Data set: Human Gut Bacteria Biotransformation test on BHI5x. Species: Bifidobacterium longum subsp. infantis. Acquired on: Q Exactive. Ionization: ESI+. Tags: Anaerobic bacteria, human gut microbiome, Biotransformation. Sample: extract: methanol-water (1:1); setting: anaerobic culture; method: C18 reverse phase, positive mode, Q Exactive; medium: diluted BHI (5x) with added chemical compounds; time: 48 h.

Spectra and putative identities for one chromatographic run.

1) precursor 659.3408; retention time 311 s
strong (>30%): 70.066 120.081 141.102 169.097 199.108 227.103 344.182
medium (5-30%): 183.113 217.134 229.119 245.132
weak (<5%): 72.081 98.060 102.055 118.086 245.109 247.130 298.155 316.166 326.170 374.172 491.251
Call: Main product ions: 344.182 C15H26N3O6+, 227.103 C10H15N2O4+, 169.097 C8H13N2O2+, 141.102 C7H13N2O+, 120.081 C8H10N+, 70.066 C4H8N+. Ion C32H47N6O9+, likely [M+H]+ of C32H46N6O9; structure open. Likely class: Carboxylic acids and derivatives. Estimated probability 1.00.
Chance of each structure for C32H46N6O9 [M+H]+: CC(N)C(=O)N1CCCC1C(=O)NC(Cc1ccccc1)C(=O)N1CCCC1C(=O)NC(CCC(=O)O)C(=O)NC(C(=O)O)C(C)C (in silico), p=0.24 | other, p=0.76

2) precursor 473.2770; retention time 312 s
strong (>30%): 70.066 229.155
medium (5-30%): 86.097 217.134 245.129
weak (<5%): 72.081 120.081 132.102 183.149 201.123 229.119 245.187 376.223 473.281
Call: Fragment formulas: 229.155 C11H21N2O3+, 70.066 C4H8N+. Composition C25H37N4O5+; not identified further. Likely class: Polypeptides. Estimated probability 0.94.

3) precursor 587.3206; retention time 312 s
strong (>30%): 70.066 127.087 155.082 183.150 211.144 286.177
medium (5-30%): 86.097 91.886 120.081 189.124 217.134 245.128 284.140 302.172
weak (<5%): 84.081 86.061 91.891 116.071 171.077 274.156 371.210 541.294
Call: Fragment formulas: 286.177 C13H24N3O4+, 183.150 C10H19N2O+, 70.066 C4H8N+. Composition C29H43N6O7+; not identified further. Likely class: Polypeptides. Estimated probability 1.00.

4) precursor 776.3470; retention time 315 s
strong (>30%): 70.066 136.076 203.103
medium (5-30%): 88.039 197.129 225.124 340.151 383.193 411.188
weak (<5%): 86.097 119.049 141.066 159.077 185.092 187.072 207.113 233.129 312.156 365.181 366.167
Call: Fragments: 203.103 C8H15N2O4+, 136.076 C8H10NO+, 70.066 C4H8N+. Composition C35H50N7O13+; not identified further. Likely class: Polypeptides. Estimated probability 0.96.

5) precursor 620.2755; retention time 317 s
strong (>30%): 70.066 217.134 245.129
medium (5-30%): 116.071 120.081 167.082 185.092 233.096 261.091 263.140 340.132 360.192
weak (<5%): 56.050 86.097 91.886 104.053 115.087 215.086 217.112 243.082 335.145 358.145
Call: Main product ions: 217.134 C13H17N2O+, 70.066 C4H8N+. Ion C29H42N5O8S+, likely [M+H]+ of C29H41N5O8S; structure open. Likely class: Polypeptides. Estimated probability 0.99.
Chance of each structure for C29H41N5O8S [M+H]+: CSCCC(NC(=O)C(N)CCC(=O)O)C(=O)N1CCCC1C(=O)NC(Cc1ccccc1)C(=O)N1CCCC1C(=O)O (in silico), p=0.23 | other, p=0.77

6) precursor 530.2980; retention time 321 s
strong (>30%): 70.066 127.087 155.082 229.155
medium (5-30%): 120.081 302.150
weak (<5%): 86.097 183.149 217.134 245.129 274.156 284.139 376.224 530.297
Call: Fragment formulas: 229.155 C11H21N2O3+, 155.082 C7H11N2O2+, 127.087 C6H11N2O+, 70.066 C4H8N+. Ion C27H40N5O6+, likely [M+H]+ of C27H39N5O6; structure open. Likely class: Polypeptides. Estimated probability 0.99.
Chance of each structure for C27H39N5O6 [M+H]+: CCC(C)C(NC(=O)C1CCCN1C(=O)C(Cc1ccccc1)NC(=O)C1CCCN1C(=O)CN)C(=O)O, p=0.49 | CC(C)CC(NC(=O)C1CCCN1C(=O)C(Cc1ccccc1)NC(=O)C1CCCN1C(=O)CN)C(=O)O, p=0.21 | other, p=0.30

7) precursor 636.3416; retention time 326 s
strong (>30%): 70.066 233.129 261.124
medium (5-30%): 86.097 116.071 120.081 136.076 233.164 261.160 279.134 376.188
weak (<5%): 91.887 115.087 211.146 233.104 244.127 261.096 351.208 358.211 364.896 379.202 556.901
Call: Assigned ions: 261.124 C14H17N2O3+, 233.129 C13H17N2O2+, 70.066 C4H8N+. Ion C34H46N5O7+, likely [M+H]+ of C34H45N5O7; structure open. Estimated probability 1.00.
Chance of each structure for C34H45N5O7 [M+H]+: CCC(C)C(NC(=O)C(N)Cc1ccccc1)C(=O)N1CCCC1C(=O)NC(Cc1ccc(O)cc1)C(=O)N1CCCC1C(=O)O (in silico), p=0.07 | CC(C)CC(NC(=O)C(N)Cc1ccccc1)C(=O)N1CCCC1C(=O)NC(Cc1ccc(O)cc1)C(=O)N1CCCC1C(=O)O (in silico), p=0.03 | other, p=0.90

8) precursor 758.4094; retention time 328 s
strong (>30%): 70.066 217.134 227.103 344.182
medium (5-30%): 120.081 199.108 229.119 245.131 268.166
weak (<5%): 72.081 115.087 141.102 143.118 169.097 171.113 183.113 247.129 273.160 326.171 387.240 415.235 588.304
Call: Main product ions: 344.182 C15H26N3O6+, 227.103 C10H15N2O4+, 217.134 C13H17N2O+, 70.066 C4H8N+. Composition C37H56N7O10+; not identified further. Likely class: Carboxylic acids and derivatives. Estimated probability 0.99.

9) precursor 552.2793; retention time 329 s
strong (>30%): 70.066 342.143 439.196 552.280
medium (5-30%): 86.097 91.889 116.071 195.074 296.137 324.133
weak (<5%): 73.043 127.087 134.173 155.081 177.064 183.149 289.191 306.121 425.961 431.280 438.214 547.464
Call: Assigned ions: 439.196 C21H28N4NaO5+, 342.143 C16H21N3NaO4+, 296.137 C15H19N3NaO2+, 195.074 C7H12N2NaO3+, 86.097 C5H12N+, 70.066 C4H8N+. Ion C27H39N5NaO6+, likely [M+Na]+ of C27H39N5O6; structure open. Estimated probability 0.95.
Chance of each structure for C27H39N5O6 [M+Na]+: CCC(C)C(NC(=O)C1CCCN1C(=O)C(Cc1ccccc1)NC(=O)CNC(=O)C1CCCN1)C(=O)O (in silico), p=0.07 | CCC(C)C(NC(=O)C1CCCN1C(=O)C(Cc1ccccc1)NC(=O)C1CCCN1C(=O)CN)C(=O)O, p=0.04 | CC(C)CC(NC(=O)C1CCCN1C(=O)C(Cc1ccccc1)NC(=O)CNC(=O)C1CCCN1)C(=O)O (in silico), p=0.03 | other, p=0.86

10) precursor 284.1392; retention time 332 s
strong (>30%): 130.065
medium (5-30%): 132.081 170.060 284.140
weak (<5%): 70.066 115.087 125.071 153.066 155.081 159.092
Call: Diagnostic: 159.092 tryptophan immonium, 130.065 indolylmethyl (quinolinium), 70.066 pyrrolinium (proline/pyrrolidine immonium). Putatively cyclo(L-Trp-L-Pro) (C16H17N3O2, [M+H]+): O=C1NC(Cc2c[nH]c3ccccc23)C(=O)N2CCCC12. Belongs to Organic acids and derivatives > Carboxylic acids and derivatives.

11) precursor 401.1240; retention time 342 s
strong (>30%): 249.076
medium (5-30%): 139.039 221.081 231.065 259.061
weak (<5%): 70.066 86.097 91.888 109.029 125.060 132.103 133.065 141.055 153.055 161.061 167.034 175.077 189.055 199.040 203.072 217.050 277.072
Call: Fragment formulas: 259.061 C14H11O5+, 249.076 C13H13O5+, 231.065 C13H11O4+, 221.081 C12H13O4+, 139.039 C7H7O3+. Ion C21H21O8+, likely [M+H]+ of C21H20O8; structure open. Estimated probability 0.95.

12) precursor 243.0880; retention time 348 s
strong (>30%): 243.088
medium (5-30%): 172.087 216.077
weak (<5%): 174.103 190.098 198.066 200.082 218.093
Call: Main product ions: 216.077 C11H10N3O2+, 200.082 C11H10N3O+, 198.066 C11H8N3O+, 172.087 C10H10N3+. Level 2: lumichrome | C12H10N4O2 | [M+H]+ | Cc1cc2nc3nc(O)nc(O)c3nc2cc1C. Compound class: Organoheterocyclic compounds / Pteridines and derivatives.

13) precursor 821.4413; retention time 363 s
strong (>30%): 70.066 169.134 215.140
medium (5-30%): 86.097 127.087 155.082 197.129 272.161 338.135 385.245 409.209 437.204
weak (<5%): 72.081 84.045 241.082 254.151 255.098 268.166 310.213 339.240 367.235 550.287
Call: Fragments: 272.161 C12H22N3O4+, 215.140 C10H19N2O3+, 169.134 C9H17N2O+, 70.066 C4H8N+. Ion C38H61N8O12+, likely [M+H]+ of C38H60N8O12; structure open. Likely class: Polypeptides. Estimated probability 0.97.
Chance of each structure for C38H60N8O12 [M+H]+: CC(C)CC(NC(=O)C(NC(=O)C1CCCN1C(=O)C(CCC(=O)O)NC(=O)C1CCC(=O)N1)C(C)C)C(=O)NCC(=O)N1CCCC1C(=O)NC(C(=O)O)C(C)C (in silico), p=0.19 | other, p=0.81

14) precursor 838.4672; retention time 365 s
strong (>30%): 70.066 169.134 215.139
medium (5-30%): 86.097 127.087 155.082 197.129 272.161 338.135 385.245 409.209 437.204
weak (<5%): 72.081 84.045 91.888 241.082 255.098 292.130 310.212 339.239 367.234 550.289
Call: Assigned ions: 272.161 C12H22N3O4+, 215.139 C10H19N2O3+, 169.134 C9H17N2O+, 70.066 C4H8N+. Ion C38H64N9O12+, likely [M+NH4]+ of C38H60N8O12; structure open. Estimated probability 0.94.
Chance of each structure for C38H60N8O12 [M+NH4]+: CC(C)CC(NC(=O)C(NC(=O)C1CCCN1C(=O)C(CCC(=O)O)NC(=O)C1CCC(=O)N1)C(C)C)C(=O)NCC(=O)N1CCCC1C(=O)NC(C(=O)O)C(C)C (in silico), p=0.21 | other, p=0.79

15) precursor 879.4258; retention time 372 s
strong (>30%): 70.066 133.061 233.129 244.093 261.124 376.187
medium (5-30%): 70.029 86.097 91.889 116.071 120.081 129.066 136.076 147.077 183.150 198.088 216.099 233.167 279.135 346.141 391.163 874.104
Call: Main product ions: 244.093 C9H14N3O5+, 233.129 C13H17N2O2+, 70.066 C4H8N+. Ion C43H59N8O12+, likely [M+H]+ of C43H58N8O12; structure open. Estimated probability 0.99.

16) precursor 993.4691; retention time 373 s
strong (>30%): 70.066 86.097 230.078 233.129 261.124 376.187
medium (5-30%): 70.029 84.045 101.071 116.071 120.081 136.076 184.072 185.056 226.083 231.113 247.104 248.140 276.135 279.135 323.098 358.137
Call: Fragments: 376.187 C19H26N3O5+, 261.124 C14H17N2O3+, 233.129 C13H17N2O2+, 230.078 C8H12N3O5+, 86.097 C5H12N+, 70.066 C4H8N+. Composition C47H65N10O14+; not identified further. Likely class: Polypeptides. Estimated probability 0.98.

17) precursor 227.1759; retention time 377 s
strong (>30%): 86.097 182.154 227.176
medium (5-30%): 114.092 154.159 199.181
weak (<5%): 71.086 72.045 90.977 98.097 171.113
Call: Peaks explained: 182.154 C11H20NO+, 86.097 C5H12N+. Composition C12H23N2O2+; not identified further. Likely class: Carboxylic acids and derivatives. Estimated probability 1.00.

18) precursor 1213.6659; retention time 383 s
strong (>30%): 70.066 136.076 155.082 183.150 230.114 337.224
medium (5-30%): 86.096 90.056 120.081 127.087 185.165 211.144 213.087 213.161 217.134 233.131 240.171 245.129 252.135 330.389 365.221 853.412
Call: Main product ions: 183.150 C10H19N2O+, 155.082 C7H11N2O2+, 70.066 C4H8N+. Ion C61H89N12O14+, likely [M+H]+ of C61H88N12O14; structure open. Estimated probability 0.97.
Chance of each structure for C61H88N12O14 [M+H]+: CCC(C)C(NC(=O)C1CCCN1C(=O)CNC(=O)C1CCCN1C(=O)C(Cc1ccccc1)NC(=O)C1CCCN1C(=O)C(Cc1ccc(O)cc1)NC(=O)C(NC(=O)C(N)CC(C)C)C(C)C)C(=O)N1CCCC1C(=O)NC(CC(N)=O)C(=O)O, p=0.49 | other, p=0.51

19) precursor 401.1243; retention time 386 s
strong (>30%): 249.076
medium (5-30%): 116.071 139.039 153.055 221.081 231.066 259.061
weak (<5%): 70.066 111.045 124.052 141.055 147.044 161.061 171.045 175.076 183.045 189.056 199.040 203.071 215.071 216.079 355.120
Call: Assigned ions: 249.076 C13H13O5+, 231.066 C13H11O4+, 139.039 C7H7O3+. Ion C21H21O8+, likely [M+H]+ of C21H20O8; structure open. Estimated probability 0.97.

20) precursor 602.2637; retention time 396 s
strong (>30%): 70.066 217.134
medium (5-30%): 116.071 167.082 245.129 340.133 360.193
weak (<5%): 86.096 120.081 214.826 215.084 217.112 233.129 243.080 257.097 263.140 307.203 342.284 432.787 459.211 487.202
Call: Main product ions: 360.193 C19H26N3O4+, 340.133 C15H22N3O4S+, 245.129 C14H17N2O2+, 217.134 C13H17N2O+, 116.071 C5H10NO2+, 70.066 C4H8N+. Ion C29H40N5O7S+, likely [M+H]+ of C29H39N5O7S; structure open. Likely class: Polypeptides. Estimated probability 0.99.
Chance of each structure for C29H39N5O7S [M+H]+: CSCCC(NC(=O)C1CCC(=O)N1)C(=O)N1CCCC1C(=O)NC(Cc1ccccc1)C(=O)N1CCCC1C(=O)O (in silico), p=0.21 | other, p=0.79

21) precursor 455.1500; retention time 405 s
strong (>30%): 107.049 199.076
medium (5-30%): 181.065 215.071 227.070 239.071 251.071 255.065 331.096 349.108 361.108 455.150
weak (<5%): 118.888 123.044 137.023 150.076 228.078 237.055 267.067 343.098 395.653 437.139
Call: Neutral formula C28H22O6 ([M+H]+); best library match epsilon-viniferin, SMILES Oc1ccc(C=Cc2cc(O)cc3c2C(c2cc(O)cc(O)c2)C(c2ccc(O)cc2)O3)cc1. Compound class: Phenylpropanoids and polyketides / 2-arylbenzofuran flavonoids.

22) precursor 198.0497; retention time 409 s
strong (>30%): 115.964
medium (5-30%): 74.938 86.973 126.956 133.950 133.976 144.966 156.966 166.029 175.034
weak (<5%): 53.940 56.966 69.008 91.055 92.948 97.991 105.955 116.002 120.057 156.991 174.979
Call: Unknown.

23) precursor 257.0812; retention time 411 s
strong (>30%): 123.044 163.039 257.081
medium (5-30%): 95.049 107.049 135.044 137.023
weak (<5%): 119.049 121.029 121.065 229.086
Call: Fragment formulas: 163.039 C9H7O3+, 137.023 C7H5O3+, 135.044 C8H7O2+, 123.044 C7H7O2+, 107.049 C7H7O+, 95.049 C6H7O+. Level 2: Dihydrodaidzein | C15H12O4 | [M+H]+ | O=C1c2ccc(O)cc2OCC1c1ccc(O)cc1. Belongs to Isoflavonoids.

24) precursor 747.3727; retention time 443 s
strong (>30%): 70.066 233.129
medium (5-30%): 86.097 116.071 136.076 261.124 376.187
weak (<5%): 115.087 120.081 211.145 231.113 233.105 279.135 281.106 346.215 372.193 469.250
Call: Peaks explained: 233.129 C13H17N2O2+, 70.066 C4H8N+. Composition C39H51N6O9+; not identified further. Likely class: Polypeptides. Estimated probability 0.98.

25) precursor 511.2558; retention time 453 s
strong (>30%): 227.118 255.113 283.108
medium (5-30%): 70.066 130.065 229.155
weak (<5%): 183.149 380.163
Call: Ion C27H35N4O6+, likely [M+H]+ of C27H34N4O6; structure open. Estimated probability 0.96.
